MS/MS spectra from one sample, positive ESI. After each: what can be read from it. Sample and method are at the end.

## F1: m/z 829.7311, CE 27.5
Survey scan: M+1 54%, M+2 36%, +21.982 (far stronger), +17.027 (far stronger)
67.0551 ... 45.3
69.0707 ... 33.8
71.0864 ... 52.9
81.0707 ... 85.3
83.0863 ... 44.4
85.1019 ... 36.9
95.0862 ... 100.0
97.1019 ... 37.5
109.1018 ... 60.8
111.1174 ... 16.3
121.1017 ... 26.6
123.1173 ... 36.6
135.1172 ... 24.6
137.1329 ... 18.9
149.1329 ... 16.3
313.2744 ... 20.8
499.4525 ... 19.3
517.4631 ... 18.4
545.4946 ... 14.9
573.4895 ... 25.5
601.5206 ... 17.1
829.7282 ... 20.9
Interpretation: Tentative composition C53H97O6+. Eluted at 19.7 min.
Fragment ions: 67.0551: C5H7+; 69.0707: C5H9+; 71.0864: C5H11+; 81.0707: C6H9+; 83.0863: C6H11+; 85.1019: C6H13+; 95.0862: C7H11+; 97.1019: C7H13+; 109.1018: C8H13+; 111.1174: C8H15+; 499.4525: C34H59O2+; 517.4631: C34H61O3+; 545.4946: C36H65O3+; 573.4895: C37H65O4+; 601.5206: C39H69O4+; 829.7282: precursor

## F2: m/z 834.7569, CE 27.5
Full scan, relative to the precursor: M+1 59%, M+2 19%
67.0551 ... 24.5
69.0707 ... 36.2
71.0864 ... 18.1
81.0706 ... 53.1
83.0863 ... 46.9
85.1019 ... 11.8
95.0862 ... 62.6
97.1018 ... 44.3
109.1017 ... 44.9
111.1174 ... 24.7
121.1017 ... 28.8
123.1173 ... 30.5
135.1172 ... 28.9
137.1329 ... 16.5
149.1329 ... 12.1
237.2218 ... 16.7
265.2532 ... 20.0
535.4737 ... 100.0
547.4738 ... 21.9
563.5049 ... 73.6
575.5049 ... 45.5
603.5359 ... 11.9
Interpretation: [M+NH4]+ of TG 49:2, C52H96O6 (rule-based lipid annotation). Only the total of carbons and double bonds is known. Eluted at 19.7 min.
Fragment ions: 67.0551: C5H7+; 69.0707: C5H9+; 71.0864: C5H11+; 81.0706: C6H9+; 83.0863: C6H11+; 85.1019: C6H13+; 95.0862: C7H11+; 97.1018: C7H13+; 109.1017: C8H13+; 111.1174: C8H15+; 237.2218: C16H29O+; 265.2532: C18H33O+; 535.4737: C34H63O4+; 547.4738: C35H63O4+; 563.5049: C36H67O4+; 575.5049: C37H67O4+

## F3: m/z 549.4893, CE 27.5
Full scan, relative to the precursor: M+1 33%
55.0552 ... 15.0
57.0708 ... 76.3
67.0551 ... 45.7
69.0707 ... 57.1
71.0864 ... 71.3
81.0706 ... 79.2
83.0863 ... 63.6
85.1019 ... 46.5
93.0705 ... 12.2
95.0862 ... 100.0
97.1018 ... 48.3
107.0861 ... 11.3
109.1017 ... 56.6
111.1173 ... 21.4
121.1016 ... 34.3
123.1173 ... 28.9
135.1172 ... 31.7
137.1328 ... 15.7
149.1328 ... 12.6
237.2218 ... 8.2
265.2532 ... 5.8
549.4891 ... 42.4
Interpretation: Likely formula C35H66O5 ([M+H-H2O]+, ion C35H65O4+). Class: Glycerolipids. Estimated probability 0.97. Eluted at 19.6 min.
Fragment ions: 55.0552: C4H7+; 57.0708: C4H9+; 67.0551: C5H7+; 69.0707: C5H9+; 71.0864: C5H11+; 81.0706: C6H9+; 83.0863: C6H11+; 85.1019: C6H13+; 93.0705: C7H9+; 95.0862: C7H11+; 97.1018: C7H13+; 107.0861: C8H11+; 109.1017: C8H13+; 111.1173: C8H15+; 237.2218: C16H29O+; 265.2532: C18H33O+; 549.4891: precursor

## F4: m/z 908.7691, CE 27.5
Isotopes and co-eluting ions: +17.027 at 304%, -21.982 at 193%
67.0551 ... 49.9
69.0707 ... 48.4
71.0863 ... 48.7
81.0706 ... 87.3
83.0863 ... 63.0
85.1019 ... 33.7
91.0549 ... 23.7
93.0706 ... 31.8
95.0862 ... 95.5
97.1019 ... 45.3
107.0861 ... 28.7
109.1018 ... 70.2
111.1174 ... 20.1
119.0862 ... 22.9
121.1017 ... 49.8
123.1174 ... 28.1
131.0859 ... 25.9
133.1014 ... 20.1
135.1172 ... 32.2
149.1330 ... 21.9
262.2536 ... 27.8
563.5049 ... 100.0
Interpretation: Composition C58H102NO6+; not identified further. Class: Glycerolipids. Estimated probability 1.00. Eluted at 19.5 min.
Fragment ions: 67.0551: C5H7+; 69.0707: C5H9+; 71.0863: C5H11+; 81.0706: C6H9+; 83.0863: C6H11+; 85.1019: C6H13+; 91.0549: C7H7+; 93.0706: C7H9+; 95.0862: C7H11+; 97.1019: C7H13+; 107.0861: C8H11+; 109.1018: C8H13+; 111.1174: C8H15+; 119.0862: C9H11+; 131.0859: C10H11+; 133.1014: C10H13+; 262.2536: C18H32N+; 563.5049: C36H67O4+

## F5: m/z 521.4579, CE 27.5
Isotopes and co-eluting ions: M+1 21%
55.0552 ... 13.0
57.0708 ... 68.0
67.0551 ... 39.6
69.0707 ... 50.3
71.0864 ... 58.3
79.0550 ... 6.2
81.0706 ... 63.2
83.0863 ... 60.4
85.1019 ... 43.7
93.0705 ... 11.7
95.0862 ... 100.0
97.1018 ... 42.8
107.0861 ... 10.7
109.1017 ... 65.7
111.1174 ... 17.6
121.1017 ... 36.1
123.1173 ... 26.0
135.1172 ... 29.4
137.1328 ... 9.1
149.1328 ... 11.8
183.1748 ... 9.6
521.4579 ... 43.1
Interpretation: Likely formula C33H62O5 ([M+H-H2O]+, ion C33H61O4+). Class: Glycerolipids. Estimated probability 0.93. Eluted at 19.6 min.
Fragment ions: 55.0552: C4H7+; 57.0708: C4H9+; 67.0551: C5H7+; 69.0707: C5H9+; 71.0864: C5H11+; 79.0550: C6H7+; 81.0706: C6H9+; 83.0863: C6H11+; 85.1019: C6H13+; 93.0705: C7H9+; 95.0862: C7H11+; 97.1018: C7H13+; 107.0861: C8H11+; 109.1017: C8H13+; 111.1174: C8H15+; 183.1748: C12H23O+; 521.4579: precursor

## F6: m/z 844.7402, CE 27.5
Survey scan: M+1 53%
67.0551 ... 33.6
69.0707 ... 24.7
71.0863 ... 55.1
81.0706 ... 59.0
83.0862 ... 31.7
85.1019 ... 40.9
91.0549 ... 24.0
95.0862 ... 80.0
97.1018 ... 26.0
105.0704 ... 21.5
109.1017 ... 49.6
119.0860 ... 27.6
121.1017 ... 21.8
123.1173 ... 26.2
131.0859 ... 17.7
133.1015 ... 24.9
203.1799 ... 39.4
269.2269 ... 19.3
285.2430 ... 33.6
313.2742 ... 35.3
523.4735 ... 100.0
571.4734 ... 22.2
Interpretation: Lipid: TG 50:4 (C53H94O6, [M+NH4]+). Eluted at 19.5 min.
Fragment ions: 67.0551: C5H7+; 69.0707: C5H9+; 71.0863: C5H11+; 81.0706: C6H9+; 83.0862: C6H11+; 85.1019: C6H13+; 91.0549: C7H7+; 95.0862: C7H11+; 97.1018: C7H13+; 105.0704: C8H9+; 109.1017: C8H13+; 119.0860: C9H11+; 131.0859: C10H11+; 133.1015: C10H13+; 203.1799: C15H23+; 269.2269: C20H29+; 523.4735: C33H63O4+

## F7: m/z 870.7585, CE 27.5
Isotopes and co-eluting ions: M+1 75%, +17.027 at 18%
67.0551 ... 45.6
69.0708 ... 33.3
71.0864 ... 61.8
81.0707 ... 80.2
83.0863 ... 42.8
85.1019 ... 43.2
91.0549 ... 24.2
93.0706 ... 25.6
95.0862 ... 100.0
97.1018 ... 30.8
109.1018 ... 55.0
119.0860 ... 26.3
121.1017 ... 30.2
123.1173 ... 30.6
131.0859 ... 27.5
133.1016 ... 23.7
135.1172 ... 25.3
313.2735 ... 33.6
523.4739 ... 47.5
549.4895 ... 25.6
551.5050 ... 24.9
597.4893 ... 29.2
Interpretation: triacylglycerol; TG 52:5; C55H96O6; [M+NH4]+. Sum composition; the individual chains are not resolved. Eluted at 19.6 min.
Fragment ions: 67.0551: C5H7+; 69.0708: C5H9+; 71.0864: C5H11+; 81.0707: C6H9+; 83.0863: C6H11+; 85.1019: C6H13+; 91.0549: C7H7+; 93.0706: C7H9+; 95.0862: C7H11+; 97.1018: C7H13+; 109.1018: C8H13+; 119.0860: C9H11+; 131.0859: C10H11+; 133.1016: C10H13+; 523.4739: C33H63O4+; 549.4895: C35H65O4+; 551.5050: C35H67O4+; 597.4893: C39H65O4+

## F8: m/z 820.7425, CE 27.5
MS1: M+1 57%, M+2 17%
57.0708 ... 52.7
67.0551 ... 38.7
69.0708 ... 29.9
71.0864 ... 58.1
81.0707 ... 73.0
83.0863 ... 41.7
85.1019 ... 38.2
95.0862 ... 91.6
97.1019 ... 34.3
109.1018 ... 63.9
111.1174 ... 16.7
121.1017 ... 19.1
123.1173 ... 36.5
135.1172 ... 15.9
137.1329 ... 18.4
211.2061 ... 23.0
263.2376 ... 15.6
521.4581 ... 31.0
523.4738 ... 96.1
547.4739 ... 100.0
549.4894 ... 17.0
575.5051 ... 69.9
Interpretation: triacylglycerol; TG 48:2; C51H94O6; [M+NH4]+. Eluted at 19.7 min.
Fragment ions: 57.0708: C4H9+; 67.0551: C5H7+; 69.0708: C5H9+; 71.0864: C5H11+; 81.0707: C6H9+; 83.0863: C6H11+; 85.1019: C6H13+; 95.0862: C7H11+; 97.1019: C7H13+; 109.1018: C8H13+; 111.1174: C8H15+; 211.2061: C14H27O+; 263.2376: C18H31O+; 521.4581: C33H61O4+; 523.4738: C33H63O4+; 547.4739: C35H63O4+; 549.4894: C35H65O4+; 575.5051: C37H67O4+

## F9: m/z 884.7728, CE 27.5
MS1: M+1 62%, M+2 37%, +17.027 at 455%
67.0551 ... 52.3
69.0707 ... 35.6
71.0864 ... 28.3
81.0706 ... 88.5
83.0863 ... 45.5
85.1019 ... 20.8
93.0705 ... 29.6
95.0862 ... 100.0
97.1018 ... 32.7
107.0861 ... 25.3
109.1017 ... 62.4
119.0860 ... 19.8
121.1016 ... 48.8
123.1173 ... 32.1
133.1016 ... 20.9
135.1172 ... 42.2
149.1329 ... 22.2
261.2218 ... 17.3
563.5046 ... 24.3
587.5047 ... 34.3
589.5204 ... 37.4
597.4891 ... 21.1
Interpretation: [M+NH4]+ of TG 53:5, C56H98O6 (rule-based lipid annotation). Sum composition; the individual chains are not resolved. Eluted at 19.5 min.
Fragment ions: 67.0551: C5H7+; 69.0707: C5H9+; 71.0864: C5H11+; 81.0706: C6H9+; 83.0863: C6H11+; 85.1019: C6H13+; 93.0705: C7H9+; 95.0862: C7H11+; 97.1018: C7H13+; 107.0861: C8H11+; 109.1017: C8H13+; 119.0860: C9H11+; 133.1016: C10H13+; 261.2218: C18H29O+

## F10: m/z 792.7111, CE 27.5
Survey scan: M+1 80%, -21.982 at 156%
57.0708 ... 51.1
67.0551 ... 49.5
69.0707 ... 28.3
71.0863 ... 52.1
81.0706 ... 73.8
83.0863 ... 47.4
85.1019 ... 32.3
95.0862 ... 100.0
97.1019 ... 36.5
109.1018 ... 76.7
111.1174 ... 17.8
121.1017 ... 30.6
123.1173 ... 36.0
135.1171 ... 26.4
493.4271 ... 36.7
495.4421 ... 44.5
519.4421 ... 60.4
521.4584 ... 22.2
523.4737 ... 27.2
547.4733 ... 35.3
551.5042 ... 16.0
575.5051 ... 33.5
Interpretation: Tentative composition C49H94NO6+. Eluted at 19.4 min.
Fragment ions: 57.0708: C4H9+; 67.0551: C5H7+; 69.0707: C5H9+; 71.0863: C5H11+; 81.0706: C6H9+; 83.0863: C6H11+; 85.1019: C6H13+; 95.0862: C7H11+; 97.1019: C7H13+; 109.1018: C8H13+; 111.1174: C8H15+; 493.4271: C31H57O4+; 495.4421: C31H59O4+; 519.4421: C33H59O4+; 521.4584: C33H61O4+; 523.4737: C33H63O4+; 575.5051: C37H67O4+

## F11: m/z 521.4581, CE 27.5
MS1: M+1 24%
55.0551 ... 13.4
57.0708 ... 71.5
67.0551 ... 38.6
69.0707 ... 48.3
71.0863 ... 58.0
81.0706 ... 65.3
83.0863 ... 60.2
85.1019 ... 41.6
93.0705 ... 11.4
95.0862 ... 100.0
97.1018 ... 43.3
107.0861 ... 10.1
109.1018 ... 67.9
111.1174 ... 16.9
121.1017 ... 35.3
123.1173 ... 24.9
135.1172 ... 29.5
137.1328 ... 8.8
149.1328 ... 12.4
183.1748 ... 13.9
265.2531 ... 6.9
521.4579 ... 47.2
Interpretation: Likely formula C33H62O5 ([M+H-H2O]+, ion C33H61O4+). Class: Glycerolipids. Estimated probability 0.92. Eluted at 19.5 min.
Fragment ions: 55.0551: C4H7+; 57.0708: C4H9+; 67.0551: C5H7+; 69.0707: C5H9+; 71.0863: C5H11+; 81.0706: C6H9+; 83.0863: C6H11+; 85.1019: C6H13+; 93.0705: C7H9+; 95.0862: C7H11+; 97.1018: C7H13+; 107.0861: C8H11+; 109.1018: C8H13+; 111.1174: C8H15+; 183.1748: C12H23O+; 265.2531: C18H33O+; 521.4579: precursor

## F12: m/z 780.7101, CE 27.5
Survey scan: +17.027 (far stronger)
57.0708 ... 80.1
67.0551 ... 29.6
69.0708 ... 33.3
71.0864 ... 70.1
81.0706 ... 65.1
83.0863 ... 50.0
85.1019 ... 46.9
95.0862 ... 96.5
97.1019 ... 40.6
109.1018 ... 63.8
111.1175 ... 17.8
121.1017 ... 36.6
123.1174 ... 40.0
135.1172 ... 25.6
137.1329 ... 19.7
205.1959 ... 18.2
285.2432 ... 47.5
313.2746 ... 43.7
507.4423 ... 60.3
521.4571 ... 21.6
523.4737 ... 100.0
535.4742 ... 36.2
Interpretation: Level 3: TG 45:1 | C48H90O6 | [M+NH4]+. Eluted at 19.6 min.
Fragment ions: 57.0708: C4H9+; 67.0551: C5H7+; 69.0708: C5H9+; 71.0864: C5H11+; 81.0706: C6H9+; 83.0863: C6H11+; 85.1019: C6H13+; 95.0862: C7H11+; 97.1019: C7H13+; 109.1018: C8H13+; 111.1175: C8H15+; 205.1959: C15H25+; 285.2432: C17H33O3+; 313.2746: C19H37O3+; 507.4423: C32H59O4+; 523.4737: C33H63O4+; 535.4742: C34H63O4+

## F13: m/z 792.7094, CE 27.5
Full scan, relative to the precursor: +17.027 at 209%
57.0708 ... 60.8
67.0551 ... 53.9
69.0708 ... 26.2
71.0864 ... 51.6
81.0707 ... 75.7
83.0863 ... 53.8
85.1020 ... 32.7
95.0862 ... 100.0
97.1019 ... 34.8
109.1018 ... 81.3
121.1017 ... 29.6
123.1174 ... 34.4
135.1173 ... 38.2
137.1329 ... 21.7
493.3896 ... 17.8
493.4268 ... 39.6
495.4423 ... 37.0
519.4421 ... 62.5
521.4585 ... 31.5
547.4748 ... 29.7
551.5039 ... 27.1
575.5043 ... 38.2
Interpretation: [M+NH4]+ of TG 46:2, C49H90O6 (rule-based lipid annotation). Eluted at 19.7 min.
Fragment ions: 57.0708: C4H9+; 67.0551: C5H7+; 69.0708: C5H9+; 71.0864: C5H11+; 81.0707: C6H9+; 83.0863: C6H11+; 85.1020: C6H13+; 95.0862: C7H11+; 97.1019: C7H13+; 109.1018: C8H13+; 493.4268: C31H57O4+; 495.4423: C31H59O4+; 519.4421: C33H59O4+; 521.4585: C33H61O4+; 547.4748: C35H63O4+

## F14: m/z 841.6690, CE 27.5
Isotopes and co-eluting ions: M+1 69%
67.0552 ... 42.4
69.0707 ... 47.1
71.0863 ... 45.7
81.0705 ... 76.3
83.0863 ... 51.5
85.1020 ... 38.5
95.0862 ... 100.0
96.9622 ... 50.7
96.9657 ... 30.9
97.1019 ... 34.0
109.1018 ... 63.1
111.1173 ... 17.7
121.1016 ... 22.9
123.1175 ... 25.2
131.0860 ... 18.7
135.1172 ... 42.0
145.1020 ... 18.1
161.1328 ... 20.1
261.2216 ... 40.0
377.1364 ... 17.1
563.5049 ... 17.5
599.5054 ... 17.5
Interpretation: Tentative composition C51H94KO6+. Eluted at 19.5 min.
Fragment ions: 67.0552: C5H7+; 69.0707: C5H9+; 71.0863: C5H11+; 81.0705: C6H9+; 83.0863: C6H11+; 85.1020: C6H13+; 95.0862: C7H11+; 97.1019: C7H13+; 109.1018: C8H13+; 111.1173: C8H15+; 131.0860: C10H11+; 145.1020: C11H13+; 161.1328: C12H17+; 563.5049: C36H67O4+; 599.5054: C39H67O4+

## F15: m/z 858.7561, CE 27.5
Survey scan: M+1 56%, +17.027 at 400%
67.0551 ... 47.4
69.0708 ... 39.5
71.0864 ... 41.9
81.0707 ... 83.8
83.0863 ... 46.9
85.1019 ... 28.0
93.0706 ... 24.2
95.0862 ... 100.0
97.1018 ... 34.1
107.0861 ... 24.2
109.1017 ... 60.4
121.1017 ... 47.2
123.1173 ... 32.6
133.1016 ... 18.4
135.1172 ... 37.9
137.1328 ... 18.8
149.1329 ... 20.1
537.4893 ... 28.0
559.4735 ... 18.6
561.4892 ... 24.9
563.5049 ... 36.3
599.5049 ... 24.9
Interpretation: Lipid: TG 51:4 (C54H96O6, [M+NH4]+). Sum composition; the individual chains are not resolved. Eluted at 19.6 min.
Fragment ions: 67.0551: C5H7+; 69.0708: C5H9+; 71.0864: C5H11+; 81.0707: C6H9+; 83.0863: C6H11+; 85.1019: C6H13+; 93.0706: C7H9+; 95.0862: C7H11+; 97.1018: C7H13+; 107.0861: C8H11+; 109.1017: C8H13+; 133.1016: C10H13+; 537.4893: C34H65O4+; 559.4735: C36H63O4+; 561.4892: C36H65O4+; 563.5049: C36H67O4+; 599.5049: C39H67O4+

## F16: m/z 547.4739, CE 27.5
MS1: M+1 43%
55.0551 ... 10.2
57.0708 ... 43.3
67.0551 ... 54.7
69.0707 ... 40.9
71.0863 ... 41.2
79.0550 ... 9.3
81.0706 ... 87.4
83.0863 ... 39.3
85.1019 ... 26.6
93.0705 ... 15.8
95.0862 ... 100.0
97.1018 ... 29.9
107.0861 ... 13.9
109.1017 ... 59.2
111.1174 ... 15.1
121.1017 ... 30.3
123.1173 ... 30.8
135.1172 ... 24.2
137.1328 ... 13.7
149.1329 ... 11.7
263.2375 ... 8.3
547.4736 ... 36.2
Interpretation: Composition C35H63O4+; not identified further. Class: Glycerolipids. Estimated probability 0.99. Eluted at 19.7 min.
Fragment ions: 55.0551: C4H7+; 57.0708: C4H9+; 67.0551: C5H7+; 69.0707: C5H9+; 71.0863: C5H11+; 79.0550: C6H7+; 81.0706: C6H9+; 83.0863: C6H11+; 85.1019: C6H13+; 93.0705: C7H9+; 95.0862: C7H11+; 97.1018: C7H13+; 107.0861: C8H11+; 109.1017: C8H13+; 111.1174: C8H15+; 263.2375: C18H31O+; 547.4736: precursor

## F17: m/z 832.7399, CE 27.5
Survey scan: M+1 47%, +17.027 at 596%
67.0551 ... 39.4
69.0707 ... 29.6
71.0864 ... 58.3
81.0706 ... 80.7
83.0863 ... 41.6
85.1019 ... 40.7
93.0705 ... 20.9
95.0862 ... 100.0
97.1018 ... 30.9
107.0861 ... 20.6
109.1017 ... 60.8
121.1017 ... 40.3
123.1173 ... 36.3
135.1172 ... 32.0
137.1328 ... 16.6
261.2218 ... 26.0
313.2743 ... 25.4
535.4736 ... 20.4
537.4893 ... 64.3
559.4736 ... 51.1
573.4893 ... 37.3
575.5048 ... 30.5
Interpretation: Lipid: TG 49:3 (C52H94O6, [M+NH4]+). Eluted at 19.5 min.
Fragment ions: 67.0551: C5H7+; 69.0707: C5H9+; 71.0864: C5H11+; 81.0706: C6H9+; 83.0863: C6H11+; 85.1019: C6H13+; 93.0705: C7H9+; 95.0862: C7H11+; 97.1018: C7H13+; 107.0861: C8H11+; 109.1017: C8H13+; 261.2218: C18H29O+; 535.4736: C34H63O4+; 537.4893: C34H65O4+; 559.4736: C36H63O4+; 573.4893: C37H65O4+; 575.5048: C37H67O4+

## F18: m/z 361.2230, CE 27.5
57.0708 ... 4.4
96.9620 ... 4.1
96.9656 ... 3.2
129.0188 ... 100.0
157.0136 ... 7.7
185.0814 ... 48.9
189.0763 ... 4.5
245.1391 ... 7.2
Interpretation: [M+H]+ of Tributyl citrate (C18H32O7); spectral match. CCCCOC(=O)CC(O)(CC(=O)OCCCC)C(=O)OCCCC. Belongs to Organic acids and derivatives > Carboxylic acids and derivatives. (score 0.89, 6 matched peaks). Eluted at 19.5 min.
Fragment ions: 57.0708: C4H9+ (*CCCC); 129.0188: C5H5O4+; 157.0136: C6H5O5+; 185.0814: C9H13O4+

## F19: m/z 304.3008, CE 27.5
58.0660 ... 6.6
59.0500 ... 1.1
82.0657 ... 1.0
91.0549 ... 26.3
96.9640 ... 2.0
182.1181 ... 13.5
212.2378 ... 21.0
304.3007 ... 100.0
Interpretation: [M]+ of C21H38N: Benzododecinium, CCCCCCCCCCCC[N+](C)(C)Cc1ccccc1, or an isomer much like it. Class: Benzene and substituted derivatives. Estimated probability 0.98. Eluted at 19.6 min.
Possible structures for C21H38N [M]+ (probability): 0.98 Benzododecinium, CCCCCCCCCCCC[N+](C)(C)Cc1ccccc1; 0.02 not listed
Fragment ions: 58.0660: C3H8N+; 91.0549: C7H7+; 212.2378: C14H30N+ (loss of C7H8); 304.3007: precursor

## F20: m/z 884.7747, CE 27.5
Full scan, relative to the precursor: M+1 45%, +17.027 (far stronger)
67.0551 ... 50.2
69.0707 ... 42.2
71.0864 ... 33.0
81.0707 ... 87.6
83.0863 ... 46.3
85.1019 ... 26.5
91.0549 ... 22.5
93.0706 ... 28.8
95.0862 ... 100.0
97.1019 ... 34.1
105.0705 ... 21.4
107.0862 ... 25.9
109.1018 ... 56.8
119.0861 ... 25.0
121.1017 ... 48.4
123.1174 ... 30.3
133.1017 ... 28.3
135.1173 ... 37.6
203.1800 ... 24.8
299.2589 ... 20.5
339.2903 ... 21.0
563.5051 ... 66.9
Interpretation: Lipid: TG 53:5 (C56H98O6, [M+NH4]+). Eluted at 19.7 min.
Fragment ions: 67.0551: C5H7+; 69.0707: C5H9+; 71.0864: C5H11+; 81.0707: C6H9+; 83.0863: C6H11+; 85.1019: C6H13+; 91.0549: C7H7+; 93.0706: C7H9+; 95.0862: C7H11+; 97.1019: C7H13+; 105.0705: C8H9+; 107.0862: C8H11+; 109.1018: C8H13+; 119.0861: C9H11+; 133.1017: C10H13+; 203.1800: C15H23+; 299.2589: C18H35O3+; 339.2903: C21H39O3+; 563.5051: C36H67O4+

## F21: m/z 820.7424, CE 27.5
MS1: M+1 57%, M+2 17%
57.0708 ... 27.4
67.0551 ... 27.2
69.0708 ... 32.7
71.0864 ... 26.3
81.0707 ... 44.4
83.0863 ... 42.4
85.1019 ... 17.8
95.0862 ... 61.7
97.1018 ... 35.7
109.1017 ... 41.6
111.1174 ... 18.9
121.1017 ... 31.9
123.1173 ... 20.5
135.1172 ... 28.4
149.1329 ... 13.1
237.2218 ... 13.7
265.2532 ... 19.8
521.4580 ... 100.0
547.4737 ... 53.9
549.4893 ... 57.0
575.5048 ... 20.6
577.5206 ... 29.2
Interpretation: [M+NH4]+ of TG 48:2, C51H94O6 (rule-based lipid annotation). Eluted at 19.5 min.
Fragment ions: 57.0708: C4H9+; 67.0551: C5H7+; 69.0708: C5H9+; 71.0864: C5H11+; 81.0707: C6H9+; 83.0863: C6H11+; 85.1019: C6H13+; 95.0862: C7H11+; 97.1018: C7H13+; 109.1017: C8H13+; 111.1174: C8H15+; 237.2218: C16H29O+; 265.2532: C18H33O+; 521.4580: C33H61O4+; 547.4737: C35H63O4+; 549.4893: C35H65O4+; 575.5048: C37H67O4+; 577.5206: C37H69O4+

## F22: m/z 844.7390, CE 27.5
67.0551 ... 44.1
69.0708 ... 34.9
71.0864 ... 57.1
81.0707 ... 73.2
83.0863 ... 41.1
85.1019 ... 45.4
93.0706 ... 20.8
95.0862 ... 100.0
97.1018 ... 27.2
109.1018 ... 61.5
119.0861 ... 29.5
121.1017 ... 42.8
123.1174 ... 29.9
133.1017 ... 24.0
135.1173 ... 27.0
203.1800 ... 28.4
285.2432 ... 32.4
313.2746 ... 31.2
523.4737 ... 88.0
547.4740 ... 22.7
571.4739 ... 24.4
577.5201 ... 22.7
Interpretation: Level 3: TG 50:4 | C53H94O6 | [M+NH4]+. Sum composition; the individual chains are not resolved. Eluted at 19.7 min.
Fragment ions: 67.0551: C5H7+; 69.0708: C5H9+; 71.0864: C5H11+; 81.0707: C6H9+; 83.0863: C6H11+; 85.1019: C6H13+; 93.0706: C7H9+; 95.0862: C7H11+; 97.1018: C7H13+; 109.1018: C8H13+; 119.0861: C9H11+; 133.1017: C10H13+; 203.1800: C15H23+; 285.2432: C17H33O3+; 313.2746: C19H37O3+; 523.4737: C33H63O4+; 547.4740: C35H63O4+; 571.4739: C37H63O4+

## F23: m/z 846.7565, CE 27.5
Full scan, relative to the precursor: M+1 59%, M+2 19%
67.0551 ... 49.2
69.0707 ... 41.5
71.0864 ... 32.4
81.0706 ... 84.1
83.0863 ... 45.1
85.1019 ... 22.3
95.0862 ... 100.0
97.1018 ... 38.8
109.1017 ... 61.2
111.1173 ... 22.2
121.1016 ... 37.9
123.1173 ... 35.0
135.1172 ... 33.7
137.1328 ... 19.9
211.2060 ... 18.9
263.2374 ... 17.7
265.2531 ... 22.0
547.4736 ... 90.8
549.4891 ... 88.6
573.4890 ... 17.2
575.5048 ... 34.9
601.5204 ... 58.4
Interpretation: Lipid: TG 50:3 (C53H96O6, [M+NH4]+). Eluted at 19.5 min.
Fragment ions: 67.0551: C5H7+; 69.0707: C5H9+; 71.0864: C5H11+; 81.0706: C6H9+; 83.0863: C6H11+; 85.1019: C6H13+; 95.0862: C7H11+; 97.1018: C7H13+; 109.1017: C8H13+; 111.1173: C8H15+; 211.2060: C14H27O+; 263.2374: C18H31O+; 265.2531: C18H33O+; 547.4736: C35H63O4+; 549.4891: C35H65O4+; 575.5048: C37H67O4+

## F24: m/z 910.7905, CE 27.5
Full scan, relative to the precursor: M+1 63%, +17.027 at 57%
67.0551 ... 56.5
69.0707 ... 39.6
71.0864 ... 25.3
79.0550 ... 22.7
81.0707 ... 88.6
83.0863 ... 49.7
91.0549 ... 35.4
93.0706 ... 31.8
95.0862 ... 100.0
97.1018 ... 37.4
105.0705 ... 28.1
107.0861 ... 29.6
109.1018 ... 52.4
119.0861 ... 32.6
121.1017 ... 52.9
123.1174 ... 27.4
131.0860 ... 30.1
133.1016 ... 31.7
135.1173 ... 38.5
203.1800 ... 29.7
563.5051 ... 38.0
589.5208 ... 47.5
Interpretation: Level 3: TG 55:6 | C58H100O6 | [M+NH4]+. Eluted at 19.7 min.
Fragment ions: 67.0551: C5H7+; 69.0707: C5H9+; 71.0864: C5H11+; 79.0550: C6H7+; 81.0707: C6H9+; 83.0863: C6H11+; 91.0549: C7H7+; 93.0706: C7H9+; 95.0862: C7H11+; 97.1018: C7H13+; 105.0705: C8H9+; 107.0861: C8H11+; 109.1018: C8H13+; 119.0861: C9H11+; 131.0860: C10H11+; 133.1016: C10H13+; 203.1800: C15H23+; 563.5051: C36H67O4+; 589.5208: C38H69O4+

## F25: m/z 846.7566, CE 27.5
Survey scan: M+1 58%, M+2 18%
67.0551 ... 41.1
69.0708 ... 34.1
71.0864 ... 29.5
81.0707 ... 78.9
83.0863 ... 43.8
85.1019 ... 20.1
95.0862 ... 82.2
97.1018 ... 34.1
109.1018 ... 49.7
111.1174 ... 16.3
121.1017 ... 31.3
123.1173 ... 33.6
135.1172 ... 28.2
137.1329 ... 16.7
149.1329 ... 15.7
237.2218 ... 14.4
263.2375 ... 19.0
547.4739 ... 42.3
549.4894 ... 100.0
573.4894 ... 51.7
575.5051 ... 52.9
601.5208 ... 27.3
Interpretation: [M+NH4]+ of TG 50:3, C53H96O6 (rule-based lipid annotation). Sum composition; the individual chains are not resolved. Eluted at 19.7 min.
Fragment ions: 67.0551: C5H7+; 69.0708: C5H9+; 71.0864: C5H11+; 81.0707: C6H9+; 83.0863: C6H11+; 85.1019: C6H13+; 95.0862: C7H11+; 97.1018: C7H13+; 109.1018: C8H13+; 111.1174: C8H15+; 237.2218: C16H29O+; 263.2375: C18H31O+; 547.4739: C35H63O4+; 549.4894: C35H65O4+; 573.4894: C37H65O4+; 575.5051: C37H67O4+; 601.5208: C39H69O4+

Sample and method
Sample origin: Homo sapiens
Acquired on: Thermo Q Exactive Orbitrap
Preparation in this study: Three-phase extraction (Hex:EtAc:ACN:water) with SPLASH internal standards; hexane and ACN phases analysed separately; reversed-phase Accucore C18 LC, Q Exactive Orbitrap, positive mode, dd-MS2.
This injection: material: adipose tissue; clinical group: healthy; extract: hexane phase (neutral lipids); sample source: Abdominal WAT; extraction phase: HEX
Project: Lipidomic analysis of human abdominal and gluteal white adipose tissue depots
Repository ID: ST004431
